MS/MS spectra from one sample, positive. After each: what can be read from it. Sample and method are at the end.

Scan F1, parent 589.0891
{133.0838, 100}
{102.0659, 53} "C3H8N3O+"
{177.1085, 51}
{124.0787, 38}
{146.0912, 27}
{155.0969, 23}
{144.0742, 16}
{221.1340, 12}
{166.0878, 11}
{134.0862, 8}
{168.1033, 8}
{178.1125, 7}
{188.0991, 7}
{111.0701, 6}
{131.0667, 6}
{117.0883, 5}
{210.1135, 5}
{175.0924, 5}
{174.0684, 4}
{159.0992, 4}
{190.1173, 4}
{393.2021, 4}
{437.2269, 4}
{115.0724, 4}
{113.0574, 4}
{137.0586, 3}
{160.0442, 3}
{465.2148, 3}
{232.1238, 3}
{419.2161, 3}
{277.0902, 3}
{283.1678, 3}
{265.1586, 3}
{122.0636, 3}
{138.0294, 3}
{481.2521, 3}
Call: Level 4: C22H17FN8O9S | [M+H]+. tR 353 s.

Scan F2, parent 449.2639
{169.0252, 100} "C4H10O5P+"
{337.2716, 84} "C21H37O3+ (CH5O4P lost)"
{112.9995, 78} "CH6O4P+"
{338.2756, 23}
{263.2348, 12} "C18H31O+ (C4H11O6P lost)"
{280.2973, 11}
{187.0347, 10}
{170.0288, 8}
{137.1302, 8}
{135.1154, 7}
{95.0845, 7} "C7H11+"
{245.2244, 6} "C18H29+"
{109.1018, 6} "C8H13+"
{339.2761, 6}
{107.0854, 6} "C8H11+"
{133.1012, 6} "C10H13+"
{298.3057, 5}
{93.0711, 5}
{161.1319, 4}
{123.1160, 4}
{105.0675, 4}
{177.1635, 3}
{264.2430, 3}
{119.0854, 3}
{155.0114, 3}
{319.2592, 3}
{149.1319, 3}
{165.1598, 3}
{94.9917, 3}
{137.0930, 3}
{147.1161, 3}
{138.1311, 3}
{162.1364, 3}
{121.0999, 3}
{151.1481, 3}
{91.0526, 3}
Call: Likely formula C22H41O7P ([M+H]+, ion C22H42O7P+). Likely class: Glycerophospholipids. tR 553 s.
Structure candidates for C22H41O7P [M+H]+, most likely first: CCCCCC=CCC=CCCCCCCCC(=O)OCC(O)COP(=O)(O)OC (0.48) | CCCCCC=CCC=CCCCCCCCC(=O)OC(CO)COP(=O)(O)OC (in silico) (0.05) | something else (0.47)

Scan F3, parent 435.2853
{169.0251, 100} "C4H10O5P+"
{112.9995, 91} "CH6O4P+"
{170.0308, 6}
{94.9890, 3}
{95.0850, 2}
Call: Likely formula C22H43O6P ([M+H]+, ion C22H44O6P+). tR 616 s.
Structure candidates for C22H43O6P [M+H]+, most likely first: CCCCCCCCC=CCCCCCCC=COCC(O)COP(=O)(O)OC (in silico) (0.15) | something else (0.85)

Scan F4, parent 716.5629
{264.2674, 100} "C18H34N+"
{252.2682, 25} "C17H34N+"
{518.4902, 22} "C34H64NO2+ (C6H14O7 lost)"
{536.5046, 17} "C34H66NO3+ (C6H12O6 lost)"
{265.2706, 17}
{282.2755, 12}
{519.4951, 10}
{506.4898, 5} "C33H64NO2+"
{272.2570, 5} "C16H34NO2+"
{537.5058, 5}
{520.5028, 4}
{184.0726, 4}
{283.2843, 4}
{266.2762, 3}
{521.5131, 3}
{169.0295, 3}
{698.5422, 3}
{699.5524, 3}
{247.2445, 2}
{237.2143, 2}
{352.2583, 2}
{255.2535, 2}
{483.0762, 2}
{282.3355, 2}
{408.7285, 2}
{713.5352, 2}
{254.2472, 2}
{521.7427, 2}
{263.2505, 2}
{454.7733, 2}
{713.4556, 2}
{122.1034, 2}
{149.1303, 2}
Call: Lipid HexCer 34:1;O3 (C40H77NO9, [M+H]+); chains and positions are not fixed. tR 764 s.

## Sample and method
Organism: Homo sapiens
Acquired on: maXis
Preparation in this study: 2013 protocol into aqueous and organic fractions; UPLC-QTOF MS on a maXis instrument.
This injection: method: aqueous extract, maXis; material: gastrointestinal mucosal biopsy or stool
Data set: Human dataset
Keywords: Human, Gastrointestinal tract
